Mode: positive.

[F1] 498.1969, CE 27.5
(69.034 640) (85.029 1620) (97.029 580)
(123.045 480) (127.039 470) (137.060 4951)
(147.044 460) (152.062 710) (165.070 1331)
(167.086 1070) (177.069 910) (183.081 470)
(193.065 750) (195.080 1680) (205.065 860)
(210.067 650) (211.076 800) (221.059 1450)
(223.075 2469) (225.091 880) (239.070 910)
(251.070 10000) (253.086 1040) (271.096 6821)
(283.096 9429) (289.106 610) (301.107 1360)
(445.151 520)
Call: Ion C23H32NO11+, likely [M+NH4]+ of C23H28O11; structure open. Confidence 1.00.
Assigned peaks: m/z 445.151 C23H25O9+ (2 H2O + NH3 lost) | m/z 301.107 C17H17O5+ | m/z 271.096 C16H15O4+ | m/z 253.086 C16H13O3+ | m/z 251.070 C16H11O3+ | m/z 239.070 C15H11O3+ | m/z 225.091 C15H13O2+ | m/z 223.075 C15H11O2+ | m/z 221.059 C15H9O2+ | m/z 211.076 C14H11O2+ | m/z 205.065 C15H9O+ | m/z 195.080 C14H11O+ | m/z 193.065 C14H9O+ | m/z 183.081 C13H11O+ | m/z 177.069 C14H9+ | m/z 167.086 C13H11+ | m/z 165.070 C13H9+ | m/z 147.044 C9H7O2+ | m/z 137.060 C8H9O2+ | m/z 127.039 C6H7O3+ | m/z 123.045 C7H7O2+ | m/z 97.029 C5H5O2+ | m/z 85.029 C4H5O2+ | m/z 69.034 C4H5O+

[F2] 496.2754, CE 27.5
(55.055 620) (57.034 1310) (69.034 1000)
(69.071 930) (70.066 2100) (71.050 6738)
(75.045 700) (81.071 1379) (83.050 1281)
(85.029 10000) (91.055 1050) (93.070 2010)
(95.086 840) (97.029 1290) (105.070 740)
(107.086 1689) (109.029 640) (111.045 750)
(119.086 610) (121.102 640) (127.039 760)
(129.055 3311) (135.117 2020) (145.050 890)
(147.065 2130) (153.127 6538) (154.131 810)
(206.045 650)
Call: The ion is C22H42NO11+. Confidence 1.00.
Assigned peaks: m/z 206.045 C10H8NO4+ | m/z 153.127 C10H17O+ | m/z 147.065 C6H11O4+ | m/z 145.050 C6H9O4+ | m/z 135.117 C10H15+ | m/z 129.055 C6H9O3+ | m/z 127.039 C6H7O3+ | m/z 121.102 C9H13+ | m/z 119.086 C9H11+ | m/z 111.045 C6H7O2+ | m/z 109.029 C6H5O2+ | m/z 107.086 C8H11+ | m/z 105.070 C8H9+ | m/z 97.029 C5H5O2+ | m/z 95.086 C7H11+ | m/z 93.070 C7H9+ | m/z 91.055 C7H7+ | m/z 85.029 C4H5O2+ | m/z 83.050 C5H7O+ | m/z 81.071 C6H9+ | m/z 75.045 C3H7O2+ | m/z 71.050 C4H7O+ | m/z 69.071 C5H9+ | m/z 69.034 C4H5O+ | m/z 57.034 C3H5O+ | m/z 55.055 C4H7+

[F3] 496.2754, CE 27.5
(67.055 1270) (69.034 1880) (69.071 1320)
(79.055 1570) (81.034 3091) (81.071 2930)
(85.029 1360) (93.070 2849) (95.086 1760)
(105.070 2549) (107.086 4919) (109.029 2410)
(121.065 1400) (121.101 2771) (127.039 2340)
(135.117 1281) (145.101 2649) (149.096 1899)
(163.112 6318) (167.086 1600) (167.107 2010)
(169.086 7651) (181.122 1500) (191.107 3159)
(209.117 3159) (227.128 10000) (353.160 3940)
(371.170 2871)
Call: Ion C22H42NO11+, likely [M+NH4]+ of C22H38O11; structure open. Confidence 0.96.
Assigned peaks: m/z 227.128 C12H19O4+ | m/z 209.117 C12H17O3+ | m/z 191.107 C12H15O2+ | m/z 181.122 C11H17O2+ | m/z 169.086 C9H13O3+ | m/z 167.107 C10H15O2+ | m/z 167.086 C13H11+ | m/z 163.112 C11H15O+ | m/z 149.096 C10H13O+ | m/z 145.101 C11H13+ | m/z 135.117 C10H15+ | m/z 127.039 C6H7O3+ | m/z 121.101 C9H13+ | m/z 121.065 C8H9O+ | m/z 109.029 C6H5O2+ | m/z 107.086 C8H11+ | m/z 105.070 C8H9+ | m/z 95.086 C7H11+ | m/z 93.070 C7H9+ | m/z 85.029 C4H5O2+ | m/z 81.071 C6H9+ | m/z 81.034 C5H5O+ | m/z 79.055 C6H7+ | m/z 69.071 C5H9+ | m/z 69.034 C4H5O+ | m/z 67.055 C5H7+

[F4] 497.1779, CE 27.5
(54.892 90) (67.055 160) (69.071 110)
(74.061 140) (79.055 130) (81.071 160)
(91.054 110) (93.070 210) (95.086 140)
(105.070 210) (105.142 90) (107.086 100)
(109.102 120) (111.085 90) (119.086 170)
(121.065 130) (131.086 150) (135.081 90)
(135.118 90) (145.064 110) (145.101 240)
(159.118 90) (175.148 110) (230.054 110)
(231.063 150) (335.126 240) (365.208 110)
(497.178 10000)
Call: Ion C25H30NaO9+, likely [M+Na]+ of C25H30O9; structure open. Confidence 0.93.
Assigned peaks: m/z 497.178 C25H30NaO9+ precursor | m/z 365.208 C22H30NaO3+ | m/z 335.126 C19H20NaO4+ | m/z 231.063 C11H12NaO4+ | m/z 175.148 C13H19+ | m/z 159.118 C12H15+ | m/z 145.101 C11H13+ | m/z 135.118 C10H15+ | m/z 135.081 C9H11O+ | m/z 131.086 C10H11+ | m/z 121.065 C8H9O+ | m/z 119.086 C9H11+ | m/z 109.102 C8H13+ | m/z 107.086 C8H11+ | m/z 105.070 C8H9+ | m/z 95.086 C7H11+ | m/z 93.070 C7H9+ | m/z 91.054 C7H7+ | m/z 81.071 C6H9+ | m/z 79.055 C6H7+ | m/z 69.071 C5H9+ | m/z 67.055 C5H7+

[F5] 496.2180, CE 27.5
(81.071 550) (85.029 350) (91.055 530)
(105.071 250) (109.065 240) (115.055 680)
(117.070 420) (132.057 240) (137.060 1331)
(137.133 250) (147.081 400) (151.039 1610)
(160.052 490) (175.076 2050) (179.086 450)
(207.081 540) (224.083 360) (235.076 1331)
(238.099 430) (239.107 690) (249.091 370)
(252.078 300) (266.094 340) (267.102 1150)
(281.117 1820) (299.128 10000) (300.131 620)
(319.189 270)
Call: Ion C24H34NO10+, likely [M+NH4]+ of C24H30O10; structure open. Confidence 0.96.
Assigned peaks: m/z 299.128 C18H19O4+ | m/z 267.102 C17H15O3+ | m/z 239.107 C16H15O2+ | m/z 235.076 C16H11O2+ | m/z 207.081 C15H11O+ | m/z 179.086 C14H11+ | m/z 175.076 C11H11O2+ | m/z 151.039 C8H7O3+ | m/z 147.081 C10H11O+ | m/z 137.060 C8H9O2+ | m/z 117.070 C9H9+ | m/z 115.055 C9H7+ | m/z 91.055 C7H7+ | m/z 81.071 C6H9+

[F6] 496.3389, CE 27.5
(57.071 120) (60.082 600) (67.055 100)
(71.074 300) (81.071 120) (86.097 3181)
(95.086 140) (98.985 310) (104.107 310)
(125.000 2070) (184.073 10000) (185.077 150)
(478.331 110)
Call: LPC 16:0, C24H50NO7P, [M+H]+; lysophosphatidylcholine by its class-specific fragments.
Assigned peaks: m/z 184.073 C5H15NO4P+ | m/z 125.000 C2H6O4P+ | m/z 86.097 C5H12N+ | m/z 60.082 C3H10N+

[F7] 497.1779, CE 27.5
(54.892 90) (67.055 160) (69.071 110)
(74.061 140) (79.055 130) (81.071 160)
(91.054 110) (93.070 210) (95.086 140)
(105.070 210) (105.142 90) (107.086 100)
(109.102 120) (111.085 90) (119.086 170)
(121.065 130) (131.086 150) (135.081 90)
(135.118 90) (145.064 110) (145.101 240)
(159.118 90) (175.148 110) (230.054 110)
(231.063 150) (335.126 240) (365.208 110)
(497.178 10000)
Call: Ion C25H30NaO9+, likely [M+Na]+ of C25H30O9; structure open. Confidence 0.93.
Assigned peaks: m/z 497.178 C25H30NaO9+ precursor | m/z 365.208 C22H30NaO3+ | m/z 335.126 C19H20NaO4+ | m/z 231.063 C11H12NaO4+ | m/z 175.148 C13H19+ | m/z 159.118 C12H15+ | m/z 145.101 C11H13+ | m/z 135.118 C10H15+ | m/z 135.081 C9H11O+ | m/z 131.086 C10H11+ | m/z 121.065 C8H9O+ | m/z 119.086 C9H11+ | m/z 109.102 C8H13+ | m/z 107.086 C8H11+ | m/z 105.070 C8H9+ | m/z 95.086 C7H11+ | m/z 93.070 C7H9+ | m/z 91.054 C7H7+ | m/z 81.071 C6H9+ | m/z 79.055 C6H7+ | m/z 69.071 C5H9+ | m/z 67.055 C5H7+

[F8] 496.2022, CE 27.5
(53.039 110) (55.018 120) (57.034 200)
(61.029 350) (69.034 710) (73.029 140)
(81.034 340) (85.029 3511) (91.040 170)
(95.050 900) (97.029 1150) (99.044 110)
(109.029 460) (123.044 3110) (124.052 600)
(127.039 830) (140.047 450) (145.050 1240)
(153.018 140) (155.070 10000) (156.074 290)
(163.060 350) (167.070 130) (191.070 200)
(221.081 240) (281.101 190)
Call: Ion C20H34NO13+, likely [M+NH4]+ of C20H30O13; structure open. Likely class: Organooxygen compounds. Confidence 1.00.
Assigned peaks: m/z 155.070 C8H11O3+ | m/z 145.050 C6H9O4+ | m/z 127.039 C6H7O3+ | m/z 123.044 C7H7O2+ | m/z 109.029 C6H5O2+ | m/z 97.029 C5H5O2+ | m/z 95.050 C6H7O+ | m/z 85.029 C4H5O2+ | m/z 69.034 C4H5O+

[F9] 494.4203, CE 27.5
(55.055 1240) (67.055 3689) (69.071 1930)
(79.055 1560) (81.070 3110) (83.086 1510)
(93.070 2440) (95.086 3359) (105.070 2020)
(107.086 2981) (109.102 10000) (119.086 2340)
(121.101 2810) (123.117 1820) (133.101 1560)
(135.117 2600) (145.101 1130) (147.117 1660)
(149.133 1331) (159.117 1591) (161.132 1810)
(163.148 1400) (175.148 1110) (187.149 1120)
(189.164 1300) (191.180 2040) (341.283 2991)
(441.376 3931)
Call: Ion C30H56NO4+, likely [M+NH4]+ of C30H52O4; structure open. Likely class: Prenol lipids. Confidence 0.97.
Assigned peaks: m/z 191.180 C14H23+ | m/z 189.164 C14H21+ | m/z 187.149 C14H19+ | m/z 175.148 C13H19+ | m/z 163.148 C12H19+ | m/z 161.132 C12H17+ | m/z 159.117 C12H15+ | m/z 149.133 C11H17+ | m/z 147.117 C11H15+ | m/z 145.101 C11H13+ | m/z 135.117 C10H15+ | m/z 133.101 C10H13+ | m/z 123.117 C9H15+ | m/z 121.101 C9H13+ | m/z 119.086 C9H11+ | m/z 109.102 C8H13+ | m/z 107.086 C8H11+ | m/z 105.070 C8H9+ | m/z 95.086 C7H11+ | m/z 93.070 C7H9+ | m/z 83.086 C6H11+ | m/z 81.070 C6H9+ | m/z 79.055 C6H7+ | m/z 69.071 C5H9+ | m/z 67.055 C5H7+ | m/z 55.055 C4H7+

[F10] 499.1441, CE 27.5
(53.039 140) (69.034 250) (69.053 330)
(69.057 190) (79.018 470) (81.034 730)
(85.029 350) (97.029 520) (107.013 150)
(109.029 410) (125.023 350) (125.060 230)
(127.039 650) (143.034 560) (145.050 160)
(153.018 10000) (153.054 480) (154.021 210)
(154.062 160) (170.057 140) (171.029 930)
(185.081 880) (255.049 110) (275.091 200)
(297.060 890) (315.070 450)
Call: Ion C22H27O13+, likely [M+H]+ of C22H26O13; structure open. Likely class: Organooxygen compounds. Confidence 0.98.
Assigned peaks: m/z 297.060 C13H13O8+ | m/z 185.081 C9H13O4+ | m/z 171.029 C7H7O5+ | m/z 153.018 C7H5O4+ | m/z 143.034 C6H7O4+ | m/z 127.039 C6H7O3+ | m/z 109.029 C6H5O2+ | m/z 97.029 C5H5O2+ | m/z 81.034 C5H5O+ | m/z 79.018 C5H3O+
Candidates for C22H26O13 [M+H]+, with the chance of each: COc1cc(OC2OC(COC(=O)c3cc(O)c(O)c(O)c3)C(O)C(O)C2O)cc(OC)c1OC (44%) | COc1cc(OC)c(OC2OC(COC(=O)c3cc(O)c(O)c(O)c3)C(O)C(O)C2O)c(OC)c1 (3%) | not listed (53%)

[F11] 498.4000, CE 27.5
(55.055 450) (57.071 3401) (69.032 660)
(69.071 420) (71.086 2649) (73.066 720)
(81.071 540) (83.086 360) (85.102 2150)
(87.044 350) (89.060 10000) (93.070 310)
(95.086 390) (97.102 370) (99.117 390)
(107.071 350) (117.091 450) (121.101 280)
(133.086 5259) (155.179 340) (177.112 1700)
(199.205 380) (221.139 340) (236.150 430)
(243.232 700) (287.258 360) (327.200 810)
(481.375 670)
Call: Ion C25H56NO8+, likely [M+NH4]+ of C25H52O8; structure open. Likely class: Organooxygen compounds. Confidence 0.99.
Assigned peaks: m/z 481.375 C25H53O8+ (NH3 lost) | m/z 243.232 C15H31O2+ | m/z 236.150 C10H22NO5+ | m/z 177.112 C8H17O4+ | m/z 133.086 C6H13O3+ | m/z 117.091 C6H13O2+ | m/z 89.060 C4H9O2+ | m/z 85.102 C6H13+ | m/z 81.071 C6H9+ | m/z 73.066 C4H9O+ | m/z 71.086 C5H11+ | m/z 69.071 C5H9+ | m/z 57.071 C4H9+ | m/z 55.055 C4H7+
Candidates for C25H52O8 [M+NH4]+, with the chance of each: CCCCCCCCCCCOCCOCCOCCOCCOCCOCCOCCO (47%) | not listed (53%)

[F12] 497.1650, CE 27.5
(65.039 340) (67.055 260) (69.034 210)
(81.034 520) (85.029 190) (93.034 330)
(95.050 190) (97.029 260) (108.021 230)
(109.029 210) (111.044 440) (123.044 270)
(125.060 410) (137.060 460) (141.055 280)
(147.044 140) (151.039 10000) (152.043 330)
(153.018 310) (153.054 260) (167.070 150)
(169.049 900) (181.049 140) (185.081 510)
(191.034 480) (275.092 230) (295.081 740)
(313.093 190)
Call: The ion is C23H29O12+. Likely class: Tannins. Confidence 1.00.
Assigned peaks: m/z 295.081 C14H15O7+ | m/z 191.034 C10H7O4+ | m/z 185.081 C9H13O4+ | m/z 169.049 C8H9O4+ | m/z 151.039 C8H7O3+ | m/z 137.060 C8H9O2+ | m/z 125.060 C7H9O2+ | m/z 111.044 C6H7O2+ | m/z 81.034 C5H5O+

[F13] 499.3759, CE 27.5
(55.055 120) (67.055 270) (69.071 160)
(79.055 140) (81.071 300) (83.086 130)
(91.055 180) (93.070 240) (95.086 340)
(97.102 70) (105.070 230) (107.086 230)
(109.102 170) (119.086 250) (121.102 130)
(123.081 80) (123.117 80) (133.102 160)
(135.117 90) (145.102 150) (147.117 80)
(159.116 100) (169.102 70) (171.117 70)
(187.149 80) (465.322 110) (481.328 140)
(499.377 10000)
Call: The ion is C32H51O4+. Likely class: Prenol lipids. Confidence 1.00.
Assigned peaks: m/z 499.377 C32H51O4+ precursor | m/z 187.149 C14H19+ | m/z 171.117 C13H15+ | m/z 169.102 C13H13+ | m/z 159.116 C12H15+ | m/z 147.117 C11H15+ | m/z 145.102 C11H13+ | m/z 135.117 C10H15+ | m/z 133.102 C10H13+ | m/z 123.117 C9H15+ | m/z 123.081 C8H11O+ | m/z 121.102 C9H13+ | m/z 119.086 C9H11+ | m/z 109.102 C8H13+ | m/z 107.086 C8H11+ | m/z 105.070 C8H9+ | m/z 97.102 C7H13+ | m/z 95.086 C7H11+ | m/z 93.070 C7H9+ | m/z 91.055 C7H7+ | m/z 83.086 C6H11+ | m/z 81.071 C6H9+ | m/z 79.055 C6H7+ | m/z 69.071 C5H9+ | m/z 67.055 C5H7+ | m/z 55.055 C4H7+

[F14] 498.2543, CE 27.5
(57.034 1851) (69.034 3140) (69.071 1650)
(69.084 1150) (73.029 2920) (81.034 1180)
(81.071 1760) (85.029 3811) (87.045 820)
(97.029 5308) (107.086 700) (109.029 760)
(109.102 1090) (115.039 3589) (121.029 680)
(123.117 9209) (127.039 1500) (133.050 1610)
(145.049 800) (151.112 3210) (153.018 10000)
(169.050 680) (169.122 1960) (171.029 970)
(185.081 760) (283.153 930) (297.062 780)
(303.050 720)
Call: Ion C21H40NO12+, likely [M+NH4]+ of C21H36O12; structure open. Confidence 0.94.
Assigned peaks: m/z 185.081 C9H13O4+ | m/z 171.029 C7H7O5+ | m/z 169.122 C10H17O2+ | m/z 169.050 C8H9O4+ | m/z 153.018 C7H5O4+ | m/z 151.112 C10H15O+ | m/z 145.049 C6H9O4+ | m/z 133.050 C5H9O4+ | m/z 127.039 C6H7O3+ | m/z 123.117 C9H15+ | m/z 121.029 C7H5O2+ | m/z 115.039 C5H7O3+ | m/z 109.102 C8H13+ | m/z 109.029 C6H5O2+ | m/z 107.086 C8H11+ | m/z 97.029 C5H5O2+ | m/z 87.045 C4H7O2+ | m/z 85.029 C4H5O2+ | m/z 81.071 C6H9+ | m/z 81.034 C5H5O+ | m/z 73.029 C3H5O2+ | m/z 69.071 C5H9+ | m/z 69.034 C4H5O+ | m/z 57.034 C3H5O+

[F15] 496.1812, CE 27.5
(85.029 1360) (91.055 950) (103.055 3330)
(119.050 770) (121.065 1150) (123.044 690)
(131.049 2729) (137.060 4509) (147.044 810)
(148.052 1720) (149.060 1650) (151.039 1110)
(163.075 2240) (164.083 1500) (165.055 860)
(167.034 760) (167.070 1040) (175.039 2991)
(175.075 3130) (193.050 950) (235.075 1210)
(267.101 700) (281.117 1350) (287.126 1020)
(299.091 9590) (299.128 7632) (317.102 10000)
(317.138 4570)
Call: The ion is C23H30NO11+. Confidence 0.96.
Assigned peaks: m/z 317.138 C18H21O5+ | m/z 317.102 C17H17O6+ | m/z 299.128 C18H19O4+ | m/z 299.091 C17H15O5+ | m/z 281.117 C18H17O3+ | m/z 267.101 C17H15O3+ | m/z 235.075 C16H11O2+ | m/z 193.050 C10H9O4+ | m/z 175.075 C11H11O2+ | m/z 175.039 C10H7O3+ | m/z 167.070 C9H11O3+ | m/z 167.034 C8H7O4+ | m/z 165.055 C9H9O3+ | m/z 164.083 C10H12O2+• | m/z 163.075 C10H11O2+ | m/z 151.039 C8H7O3+ | m/z 149.060 C9H9O2+ | m/z 148.052 C9H8O2+• | m/z 147.044 C9H7O2+ | m/z 137.060 C8H9O2+ | m/z 131.049 C9H7O+ | m/z 123.044 C7H7O2+ | m/z 121.065 C8H9O+ | m/z 119.050 C8H7O+ | m/z 103.055 C8H7+ | m/z 91.055 C7H7+ | m/z 85.029 C4H5O2+

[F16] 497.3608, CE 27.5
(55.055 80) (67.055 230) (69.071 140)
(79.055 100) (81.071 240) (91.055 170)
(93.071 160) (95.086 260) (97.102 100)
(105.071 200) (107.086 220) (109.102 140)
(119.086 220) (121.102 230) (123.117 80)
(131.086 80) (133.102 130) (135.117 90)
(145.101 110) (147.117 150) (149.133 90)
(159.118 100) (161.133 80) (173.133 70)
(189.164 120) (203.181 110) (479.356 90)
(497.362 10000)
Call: Ion C30H50NaO4+, likely [M+Na]+ of C30H50O4; structure open. Confidence 0.90.
Assigned peaks: m/z 497.362 C30H50NaO4+ precursor | m/z 203.181 C15H23+ | m/z 189.164 C14H21+ | m/z 173.133 C13H17+ | m/z 161.133 C12H17+ | m/z 149.133 C11H17+ | m/z 147.117 C11H15+ | m/z 145.101 C11H13+ | m/z 135.117 C10H15+ | m/z 133.102 C10H13+ | m/z 131.086 C10H11+ | m/z 123.117 C9H15+ | m/z 121.102 C9H13+ | m/z 119.086 C9H11+ | m/z 109.102 C8H13+ | m/z 107.086 C8H11+ | m/z 105.071 C8H9+ | m/z 97.102 C7H13+ | m/z 95.086 C7H11+ | m/z 93.071 C7H9+ | m/z 91.055 C7H7+ | m/z 81.071 C6H9+ | m/z 79.055 C6H7+ | m/z 69.071 C5H9+ | m/z 67.055 C5H7+ | m/z 55.055 C4H7+

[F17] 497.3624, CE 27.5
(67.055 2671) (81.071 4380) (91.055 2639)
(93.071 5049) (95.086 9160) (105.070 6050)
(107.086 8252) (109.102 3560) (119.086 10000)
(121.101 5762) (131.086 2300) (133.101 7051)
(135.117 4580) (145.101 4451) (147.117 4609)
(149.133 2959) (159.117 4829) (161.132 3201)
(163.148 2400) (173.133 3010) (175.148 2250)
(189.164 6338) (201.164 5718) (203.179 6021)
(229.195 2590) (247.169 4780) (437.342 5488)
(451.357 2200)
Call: The ion is C32H49O4+. Likely class: Prenol lipids. Confidence 1.00.
Assigned peaks: m/z 451.357 C31H47O2+ (CH2O2 lost) | m/z 437.342 C30H45O2+ (C2H4O2 lost) | m/z 247.169 C16H23O2+ | m/z 229.195 C17H25+ | m/z 203.179 C15H23+ | m/z 201.164 C15H21+ | m/z 189.164 C14H21+ | m/z 175.148 C13H19+ | m/z 173.133 C13H17+ | m/z 163.148 C12H19+ | m/z 161.132 C12H17+ | m/z 159.117 C12H15+ | m/z 149.133 C11H17+ | m/z 147.117 C11H15+ | m/z 145.101 C11H13+ | m/z 135.117 C10H15+ | m/z 133.101 C10H13+ | m/z 131.086 C10H11+ | m/z 121.101 C9H13+ | m/z 119.086 C9H11+ | m/z 109.102 C8H13+ | m/z 107.086 C8H11+ | m/z 105.070 C8H9+ | m/z 95.086 C7H11+ | m/z 93.071 C7H9+ | m/z 91.055 C7H7+ | m/z 81.071 C6H9+ | m/z 67.055 C5H7+

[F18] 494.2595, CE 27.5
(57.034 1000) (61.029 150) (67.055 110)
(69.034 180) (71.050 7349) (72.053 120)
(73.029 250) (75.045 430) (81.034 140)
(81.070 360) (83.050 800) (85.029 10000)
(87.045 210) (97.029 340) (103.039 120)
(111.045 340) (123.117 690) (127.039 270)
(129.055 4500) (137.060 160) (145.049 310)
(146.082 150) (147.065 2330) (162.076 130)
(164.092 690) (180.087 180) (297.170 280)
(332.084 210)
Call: Ion C22H40NO11+, likely [M+NH4]+ of C22H36O11; structure open. Confidence 0.99.
Assigned peaks: m/z 164.092 C6H14NO4+ | m/z 147.065 C6H11O4+ | m/z 129.055 C6H9O3+ | m/z 123.117 C9H15+ | m/z 85.029 C4H5O2+ | m/z 83.050 C5H7O+ | m/z 75.045 C3H7O2+ | m/z 71.050 C4H7O+ | m/z 57.034 C3H5O+
Candidates for C22H36O11 [M+NH4]+, with the chance of each: CC(C)=CCCC(C)=CC(=O)OC1OC(COC2OC(C)C(O)C(O)C2O)C(O)C(O)C1O (22%) | not listed (78%)

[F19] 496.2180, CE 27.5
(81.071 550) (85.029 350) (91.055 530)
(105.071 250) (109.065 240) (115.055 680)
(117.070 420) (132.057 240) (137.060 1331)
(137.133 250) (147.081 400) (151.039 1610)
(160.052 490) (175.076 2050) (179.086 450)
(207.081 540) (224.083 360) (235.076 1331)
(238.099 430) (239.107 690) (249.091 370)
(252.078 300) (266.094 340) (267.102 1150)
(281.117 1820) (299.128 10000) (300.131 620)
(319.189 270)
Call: Ion C24H34NO10+, likely [M+NH4]+ of C24H30O10; structure open. Confidence 0.96.
Assigned peaks: m/z 299.128 C18H19O4+ | m/z 267.102 C17H15O3+ | m/z 239.107 C16H15O2+ | m/z 235.076 C16H11O2+ | m/z 207.081 C15H11O+ | m/z 179.086 C14H11+ | m/z 175.076 C11H11O2+ | m/z 151.039 C8H7O3+ | m/z 147.081 C10H11O+ | m/z 137.060 C8H9O2+ | m/z 117.070 C9H9+ | m/z 115.055 C9H7+ | m/z 91.055 C7H7+ | m/z 81.071 C6H9+

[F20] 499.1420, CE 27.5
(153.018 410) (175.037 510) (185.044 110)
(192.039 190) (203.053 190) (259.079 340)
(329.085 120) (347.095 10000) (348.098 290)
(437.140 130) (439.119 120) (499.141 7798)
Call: Ion C20H28NaO13+, likely [M+Na]+ of C20H28O13; structure open. Likely class: Organooxygen compounds. Confidence 0.99.
Assigned peaks: m/z 499.141 C20H28NaO13+ precursor | m/z 347.095 C12H20NaO10+ | m/z 175.037 C8H8NaO3+ | m/z 153.018 C7H5O4+

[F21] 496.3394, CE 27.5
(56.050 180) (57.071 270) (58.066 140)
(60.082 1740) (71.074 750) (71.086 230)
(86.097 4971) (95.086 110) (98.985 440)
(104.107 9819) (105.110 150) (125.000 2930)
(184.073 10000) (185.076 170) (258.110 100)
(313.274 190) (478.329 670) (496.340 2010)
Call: lysophosphatidylcholine; LPC 16:0; C24H50NO7P; [M+H]+.
Assigned peaks: m/z 496.340 C24H51NO7P+ precursor | m/z 478.329 C24H49NO6P+ (H2O lost) | m/z 184.073 C5H15NO4P+ | m/z 125.000 C2H6O4P+ | m/z 104.107 C5H14NO+ | m/z 98.985 H4O4P+ | m/z 86.097 C5H12N+ | m/z 60.082 C3H10N+

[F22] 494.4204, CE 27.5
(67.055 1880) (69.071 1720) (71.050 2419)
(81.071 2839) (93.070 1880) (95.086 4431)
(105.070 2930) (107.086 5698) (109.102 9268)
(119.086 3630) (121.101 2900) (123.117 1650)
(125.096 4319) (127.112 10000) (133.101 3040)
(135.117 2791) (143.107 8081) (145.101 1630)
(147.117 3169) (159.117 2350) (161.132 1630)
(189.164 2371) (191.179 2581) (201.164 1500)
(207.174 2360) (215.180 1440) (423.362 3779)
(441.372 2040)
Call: The ion is C30H56NO4+. Likely class: Prenol lipids. Confidence 0.99.
Assigned peaks: m/z 441.372 C30H49O2+ (2 H2O + NH3 lost) | m/z 423.362 C30H47O+ (H9NO3 lost) | m/z 215.180 C16H23+ | m/z 207.174 C14H23O+ | m/z 201.164 C15H21+ | m/z 191.179 C14H23+ | m/z 189.164 C14H21+ | m/z 161.132 C12H17+ | m/z 159.117 C12H15+ | m/z 147.117 C11H15+ | m/z 145.101 C11H13+ | m/z 143.107 C8H15O2+ | m/z 135.117 C10H15+ | m/z 133.101 C10H13+ | m/z 127.112 C8H15O+ | m/z 125.096 C8H13O+ | m/z 123.117 C9H15+ | m/z 121.101 C9H13+ | m/z 119.086 C9H11+ | m/z 109.102 C8H13+ | m/z 107.086 C8H11+ | m/z 105.070 C8H9+ | m/z 95.086 C7H11+ | m/z 93.070 C7H9+ | m/z 81.071 C6H9+ | m/z 71.050 C4H7O+ | m/z 69.071 C5H9+ | m/z 67.055 C5H7+

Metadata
Organism listed for the study: Callistemon rigidus
Acquired on: Q Exactive
Project: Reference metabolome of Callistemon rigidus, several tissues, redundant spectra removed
